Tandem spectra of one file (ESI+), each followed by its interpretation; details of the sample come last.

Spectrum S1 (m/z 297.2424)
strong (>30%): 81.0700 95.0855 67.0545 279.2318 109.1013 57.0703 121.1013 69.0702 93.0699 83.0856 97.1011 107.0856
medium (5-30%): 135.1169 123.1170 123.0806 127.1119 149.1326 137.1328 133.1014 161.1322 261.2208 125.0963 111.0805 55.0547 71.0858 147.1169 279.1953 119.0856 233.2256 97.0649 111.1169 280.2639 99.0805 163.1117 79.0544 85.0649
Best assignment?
Composition C18H33O3+; not identified further. Confidence 1.00. Retention 4.6 min.
Assigned peaks: 55.0547: C4H7+; 57.0703: C4H9+; 67.0545: C5H7+; 69.0702: C5H9+; 71.0858: C5H11+; 79.0544: C6H7+; 81.0700: C6H9+; 83.0856: C6H11+; 85.0649: C5H9O+; 93.0699: C7H9+; 95.0855: C7H11+; 97.0649: C6H9O+; 97.1011: C7H13+; 99.0805: C6H11O+; 107.0856: C8H11+; 109.1013: C8H13+; 111.0805: C7H11O+; 111.1169: C8H15+; 119.0856: C9H11+; 121.1013: C9H13+; 123.0806: C8H11O+; 123.1170: C9H15+; 125.0963: C8H13O+; 127.1119: C8H15O+; 133.1014: C10H13+; 135.1169: C10H15+; 137.1328: C10H17+; 147.1169: C11H15+; 149.1326: C11H17+; 161.1322: C12H17+; 163.1117: C11H15O+; 261.2208: C18H29O+ loss of 2 H2O; 279.2318: C18H31O2+ loss of H2O

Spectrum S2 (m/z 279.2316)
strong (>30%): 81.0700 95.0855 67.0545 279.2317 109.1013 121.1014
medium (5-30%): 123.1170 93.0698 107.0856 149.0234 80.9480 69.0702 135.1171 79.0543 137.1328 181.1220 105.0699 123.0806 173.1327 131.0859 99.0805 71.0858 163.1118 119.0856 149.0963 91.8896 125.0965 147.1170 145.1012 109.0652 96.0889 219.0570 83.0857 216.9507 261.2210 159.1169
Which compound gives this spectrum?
Composition C18H31O2+; not identified further. Class: Fatty Acyls. Confidence 1.00. Retention 4.7 min.
Assigned peaks: 67.0545: C5H7+; 69.0702: C5H9+; 71.0858: C5H11+; 79.0543: C6H7+; 81.0700: C6H9+; 83.0857: C6H11+; 93.0698: C7H9+; 95.0855: C7H11+; 99.0805: C6H11O+; 105.0699: C8H9+; 107.0856: C8H11+; 109.0652: C7H9O+; 109.1013: C8H13+; 119.0856: C9H11+; 121.1014: C9H13+; 123.0806: C8H11O+; 123.1170: C9H15+; 125.0965: C8H13O+; 131.0859: C10H11+; 135.1171: C10H15+; 137.1328: C10H17+; 145.1012: C11H13+; 147.1170: C11H15+; 149.0963: C10H13O+; 163.1118: C11H15O+; 181.1220: C11H17O2+ loss of C7H14; 261.2210: C18H29O+ loss of H2O; 279.2317: precursor

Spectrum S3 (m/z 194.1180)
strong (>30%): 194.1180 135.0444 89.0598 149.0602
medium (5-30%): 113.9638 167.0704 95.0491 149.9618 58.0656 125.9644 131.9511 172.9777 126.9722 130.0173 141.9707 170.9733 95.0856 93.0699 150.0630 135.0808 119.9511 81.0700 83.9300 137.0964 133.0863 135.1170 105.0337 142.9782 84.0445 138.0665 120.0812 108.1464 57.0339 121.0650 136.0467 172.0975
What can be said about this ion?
Likely formula C11H15NO2 ([M+H]+, ion C11H16NO2+). Confidence 0.90. Retention 5.0 min.
Assigned peaks: 57.0339: C3H5O+; 58.0656: C3H8N+; 81.0700: C6H9+; 84.0445: C4H6NO+; 93.0699: C7H9+; 95.0491: C6H7O+ loss of C5H9NO; 95.0856: C7H11+ loss of C4H5NO2; 105.0337: C7H5O+ loss of C4H11NO; 120.0812: C8H10N+ loss of C3H6O2; 121.0650: C8H9O+ loss of C3H7NO; 135.0444: C8H7O2+ loss of C3H9N; 135.0808: C9H11O+ loss of C2H5NO; 135.1170: C10H15+ loss of CHNO2; 137.0964: C9H13O+ loss of C2H3NO; 149.0602: C9H9O2+ loss of C2H7N; 194.1180: precursor

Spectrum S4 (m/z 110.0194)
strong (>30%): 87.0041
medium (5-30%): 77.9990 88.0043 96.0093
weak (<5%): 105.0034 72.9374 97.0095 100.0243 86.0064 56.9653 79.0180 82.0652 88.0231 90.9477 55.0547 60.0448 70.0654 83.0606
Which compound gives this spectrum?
Unassigned. Retention 5.0 min.

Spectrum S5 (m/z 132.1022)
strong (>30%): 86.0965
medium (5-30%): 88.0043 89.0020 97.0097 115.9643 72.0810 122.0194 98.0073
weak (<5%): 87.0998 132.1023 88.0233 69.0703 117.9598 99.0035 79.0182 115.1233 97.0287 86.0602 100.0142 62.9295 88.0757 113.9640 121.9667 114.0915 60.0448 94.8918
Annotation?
Likely formula C6H13NO2 ([M+H]+, ion C6H14NO2+). Class: Carboxylic acids and derivatives. Confidence 0.98. Retention 5.2 min.
Possible structures for C6H13NO2 [M+H]+ (probability): Leucine, CC(C)CC(N)C(=O)O, p=13%; Isoleucine, CCC(C)C(N)C(=O)O, p=6%; Norleucine, CCCCC(N)C(=O)O, p=4%; other, p=77%
Assigned peaks: 72.0810: C4H10N+ loss of C2H4O2; 86.0965: C5H12N+ loss of CH2O2; 132.1023: precursor

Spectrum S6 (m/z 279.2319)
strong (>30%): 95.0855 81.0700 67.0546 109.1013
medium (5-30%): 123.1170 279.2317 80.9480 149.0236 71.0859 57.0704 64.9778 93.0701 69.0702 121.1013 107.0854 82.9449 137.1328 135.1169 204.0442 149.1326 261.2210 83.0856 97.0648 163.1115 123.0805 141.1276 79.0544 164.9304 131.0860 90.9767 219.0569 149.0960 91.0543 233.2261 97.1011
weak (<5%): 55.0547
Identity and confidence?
Composition C18H31O2+; not identified further. Class: Fatty Acyls. Confidence 1.00. Retention 5.2 min.
Assigned peaks: 55.0547: C4H7+; 57.0704: C4H9+; 67.0546: C5H7+; 69.0702: C5H9+; 71.0859: C5H11+; 79.0544: C6H7+; 81.0700: C6H9+; 83.0856: C6H11+; 91.0543: C7H7+; 93.0701: C7H9+; 95.0855: C7H11+; 97.0648: C6H9O+; 97.1011: C7H13+; 107.0854: C8H11+; 109.1013: C8H13+; 121.1013: C9H13+; 123.0805: C8H11O+; 123.1170: C9H15+; 131.0860: C10H11+; 135.1169: C10H15+; 137.1328: C10H17+; 141.1276: C9H17O+; 149.0960: C10H13O+; 149.1326: C11H17+; 163.1115: C11H15O+; 233.2261: C17H29+ loss of CH2O2; 261.2210: C18H29O+ loss of H2O; 279.2317: precursor

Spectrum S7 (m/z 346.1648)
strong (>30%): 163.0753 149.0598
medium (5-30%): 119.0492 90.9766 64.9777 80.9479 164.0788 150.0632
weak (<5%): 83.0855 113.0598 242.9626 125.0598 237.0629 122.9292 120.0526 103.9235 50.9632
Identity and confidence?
Likely formula C19H20O5 ([M+NH4]+, ion C19H24NO5+). Class: Benzene and substituted derivatives. Confidence 0.96. Retention 5.3 min.
Possible structures for C19H20O5 [M+NH4]+ (probability): 2-(2-benzoyloxyethoxy)ethyl 4-methylbenzoate, Cc1ccc(C(=O)OCCOCCOC(=O)c2ccccc2)cc1, p=39%; Cc1cccc(C(=O)OCCOCCOC(=O)c2ccccc2)c1 (in silico), p=4%; other, p=57%
Assigned peaks: 83.0855: C6H11+; 113.0598: C6H9O2+; 119.0492: C8H7O+; 149.0598: C9H9O2+; 163.0753: C10H11O2+

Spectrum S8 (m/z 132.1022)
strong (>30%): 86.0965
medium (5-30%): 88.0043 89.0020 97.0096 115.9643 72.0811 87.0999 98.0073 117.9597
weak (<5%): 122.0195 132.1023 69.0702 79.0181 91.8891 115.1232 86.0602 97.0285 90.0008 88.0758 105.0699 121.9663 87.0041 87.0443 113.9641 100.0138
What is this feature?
Likely formula C6H13NO2 ([M+H]+, ion C6H14NO2+). Class: Carboxylic acids and derivatives. Confidence 0.98. Retention 5.4 min.
Possible structures for C6H13NO2 [M+H]+ (probability): Leucine, CC(C)CC(N)C(=O)O, p=13%; Isoleucine, CCC(C)C(N)C(=O)O, p=6%; Norleucine, CCCCC(N)C(=O)O, p=4%; other, p=77%
Assigned peaks: 72.0811: C4H10N+ loss of C2H4O2; 86.0965: C5H12N+ loss of CH2O2; 132.1023: precursor

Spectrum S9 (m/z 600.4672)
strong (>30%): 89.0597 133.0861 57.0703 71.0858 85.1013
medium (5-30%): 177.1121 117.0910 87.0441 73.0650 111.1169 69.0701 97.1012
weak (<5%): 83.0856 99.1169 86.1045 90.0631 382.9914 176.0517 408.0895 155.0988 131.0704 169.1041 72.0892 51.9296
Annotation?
[M+NH4]+ of Polidocanol (C30H62O10); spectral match. CCCCCCCCCCCCOCCOCCOCCOCCOCCOCCOCCOCCOCCO Chain, branch and double-bond positions are not determined. Compound class: Organic oxygen compounds > Organooxygen compounds. Retention 5.6 min.
Assigned peaks: 57.0703: C4H9+; 69.0701: C5H9+; 71.0858: C5H11+; 73.0650: C4H9O+; 83.0856: C6H11+; 85.1013: C6H13+; 87.0441: C4H7O2+; 89.0597: C4H9O2+; 97.1012: C7H13+; 99.1169: C7H15+; 111.1169: C8H15+; 117.0910: C6H13O2+; 131.0704: C6H11O3+; 133.0861: C6H13O3+; 177.1121: C8H17O4+

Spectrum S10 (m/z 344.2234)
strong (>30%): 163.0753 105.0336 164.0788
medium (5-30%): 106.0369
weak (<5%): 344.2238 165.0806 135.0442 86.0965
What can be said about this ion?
Unassigned. Retention 5.7 min.

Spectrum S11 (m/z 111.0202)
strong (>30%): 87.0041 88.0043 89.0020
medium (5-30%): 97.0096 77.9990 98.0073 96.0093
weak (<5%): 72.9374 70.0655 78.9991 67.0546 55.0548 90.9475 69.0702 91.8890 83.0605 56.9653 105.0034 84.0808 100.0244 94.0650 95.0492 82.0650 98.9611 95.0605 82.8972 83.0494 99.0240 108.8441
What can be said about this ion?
Unknown. Retention 5.8 min.

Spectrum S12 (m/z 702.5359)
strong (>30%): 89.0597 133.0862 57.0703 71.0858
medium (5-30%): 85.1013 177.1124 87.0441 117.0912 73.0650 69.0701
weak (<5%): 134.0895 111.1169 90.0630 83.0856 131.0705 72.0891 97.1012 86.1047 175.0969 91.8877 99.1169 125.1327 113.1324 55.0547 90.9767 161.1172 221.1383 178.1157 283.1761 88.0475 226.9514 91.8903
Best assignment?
Likely formula C35H72O12 ([M+NH4]+, ion C35H76NO12+). Class: Organooxygen compounds. Confidence 0.96. Retention 5.8 min.
Possible structures for C35H72O12 [M+NH4]+ (probability): CCCCCCCCCCCCCOCCOCCOCCOCCOCCOCCOCCOCCOCCOCCOCCO, p=30%; CC(C)CCCCCCCCCCOCCOCCOCCOCCOCCOCCOCCOCCOCCOCCOCCO, p=8%; other, p=62%
Assigned peaks: 57.0703: C4H9+; 69.0701: C5H9+; 71.0858: C5H11+; 73.0650: C4H9O+; 85.1013: C6H13+; 87.0441: C4H7O2+; 89.0597: C4H9O2+; 117.0912: C6H13O2+; 133.0862: C6H13O3+; 177.1124: C8H17O4+

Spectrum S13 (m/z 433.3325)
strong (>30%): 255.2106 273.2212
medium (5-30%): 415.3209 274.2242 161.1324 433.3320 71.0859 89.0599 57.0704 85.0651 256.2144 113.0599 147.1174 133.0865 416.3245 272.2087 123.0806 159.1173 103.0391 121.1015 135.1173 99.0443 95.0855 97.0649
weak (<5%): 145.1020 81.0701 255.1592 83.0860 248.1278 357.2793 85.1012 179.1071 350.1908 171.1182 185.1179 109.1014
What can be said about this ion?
Likely formula C27H44O4 ([M+H]+, ion C27H45O4+). Confidence 0.94. Retention 6.0 min.
Assigned peaks: 57.0704: C4H9+; 71.0859: C5H11+; 81.0701: C6H9+; 83.0860: C6H11+; 85.0651: C5H9O+; 85.1012: C6H13+; 95.0855: C7H11+; 97.0649: C6H9O+; 99.0443: C5H7O2+; 103.0391: C4H7O3+; 113.0599: C6H9O2+; 121.1015: C9H13+; 123.0806: C8H11O+; 135.1173: C10H15+; 145.1020: C11H13+; 147.1174: C11H15+; 159.1173: C12H15+; 161.1324: C12H17+; 255.1592: C14H23O4+; 255.2106: C19H27+; 273.2212: C19H29O+; 357.2793: C24H37O2+ loss of C3H8O2; 415.3209: C27H43O3+ loss of H2O; 433.3320: precursor

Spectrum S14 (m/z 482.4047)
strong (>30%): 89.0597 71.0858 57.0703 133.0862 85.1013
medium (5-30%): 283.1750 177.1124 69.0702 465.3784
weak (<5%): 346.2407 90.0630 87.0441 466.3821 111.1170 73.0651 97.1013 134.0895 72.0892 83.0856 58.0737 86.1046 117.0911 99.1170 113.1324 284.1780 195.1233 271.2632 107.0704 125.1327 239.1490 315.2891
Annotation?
Likely formula C25H52O7 ([M+NH4]+, ion C25H56NO7+). Class: Organooxygen compounds. Confidence 1.00. Retention 6.0 min.
Possible structures for C25H52O7 [M+NH4]+ (probability): CCCCCCCCCCCCCOCCOCCOCCOCCOCCOCCO, p=30%; CC(C)CCCCCCCCCCOCCOCCOCCOCCOCCOCCO, p=11%; other, p=59%
Assigned peaks: 57.0703: C4H9+; 69.0702: C5H9+; 71.0858: C5H11+; 85.1013: C6H13+; 283.1750: C12H27O7+; 465.3784: C25H53O7+ loss of NH3

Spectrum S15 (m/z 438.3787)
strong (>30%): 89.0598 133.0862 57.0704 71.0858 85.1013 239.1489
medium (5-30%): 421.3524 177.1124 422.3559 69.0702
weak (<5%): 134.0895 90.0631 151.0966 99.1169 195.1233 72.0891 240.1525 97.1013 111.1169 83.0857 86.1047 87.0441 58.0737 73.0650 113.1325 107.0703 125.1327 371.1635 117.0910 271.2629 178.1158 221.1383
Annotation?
Likely formula C23H48O6 ([M+NH4]+, ion C23H52NO6+). Confidence 0.99. Retention 6.0 min.
Possible structures for C23H48O6 [M+NH4]+ (probability): 2-[2-[2-[2-(2-tridecoxyethoxy)ethoxy]ethoxy]ethoxy]ethanol, CCCCCCCCCCCCCOCCOCCOCCOCCOCCO, p=30%; other, p=70%
Assigned peaks: 57.0704: C4H9+; 69.0702: C5H9+; 71.0858: C5H11+; 85.1013: C6H13+; 151.0966: C6H15O4+; 239.1489: C10H23O6+; 421.3524: C23H49O6+ loss of NH3

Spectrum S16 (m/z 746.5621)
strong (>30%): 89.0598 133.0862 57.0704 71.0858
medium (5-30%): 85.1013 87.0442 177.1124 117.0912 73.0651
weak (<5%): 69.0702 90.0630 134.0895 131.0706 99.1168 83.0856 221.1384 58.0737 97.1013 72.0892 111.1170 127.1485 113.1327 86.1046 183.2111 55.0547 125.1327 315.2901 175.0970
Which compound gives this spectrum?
Likely formula C37H76O13 ([M+NH4]+, ion C37H80NO13+). Class: Organooxygen compounds. Confidence 0.98. Retention 6.0 min.
Possible structures for C37H76O13 [M+NH4]+ (probability): CCCCCCCCCCCCCOCCOCCOCCOCCOCCOCCOCCOCCOCCOCCOCCOCCO, p=30%; CC(C)CCCCCCCCCCOCCOCCOCCOCCOCCOCCOCCOCCOCCOCCOCCOCCO, p=6%; other, p=64%
Assigned peaks: 57.0704: C4H9+; 71.0858: C5H11+; 73.0651: C4H9O+; 85.1013: C6H13+; 87.0442: C4H7O2+; 89.0598: C4H9O2+; 117.0912: C6H13O2+; 133.0862: C6H13O3+; 177.1124: C8H17O4+

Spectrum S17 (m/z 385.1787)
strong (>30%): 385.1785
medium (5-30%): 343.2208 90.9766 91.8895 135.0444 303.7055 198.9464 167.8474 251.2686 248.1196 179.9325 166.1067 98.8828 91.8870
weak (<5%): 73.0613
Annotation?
No confident match or formula. Retention 6.2 min.

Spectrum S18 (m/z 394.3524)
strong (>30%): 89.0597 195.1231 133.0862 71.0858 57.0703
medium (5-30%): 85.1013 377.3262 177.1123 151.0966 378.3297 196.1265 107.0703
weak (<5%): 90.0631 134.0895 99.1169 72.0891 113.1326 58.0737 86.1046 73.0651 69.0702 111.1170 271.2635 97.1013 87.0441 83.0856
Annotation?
Likely formula C21H44O5 ([M+NH4]+, ion C21H48NO5+). Class: Organooxygen compounds. Confidence 0.99. Retention 6.2 min.
Possible structures for C21H44O5 [M+NH4]+ (probability): 2-[2-[2-(2-tridecoxyethoxy)ethoxy]ethoxy]ethanol, CCCCCCCCCCCCCOCCOCCOCCOCCO, p=30%; 2-[2-[2-[2-(11-methyldodecoxy)ethoxy]ethoxy]ethoxy]ethanol, CC(C)CCCCCCCCCCOCCOCCOCCOCCO, p=5%; other, p=65%
Assigned peaks: 57.0703: C4H9+; 71.0858: C5H11+; 85.1013: C6H13+; 107.0703: C4H11O3+; 151.0966: C6H15O4+; 195.1231: C8H19O5+; 377.3262: C21H45O5+ loss of NH3

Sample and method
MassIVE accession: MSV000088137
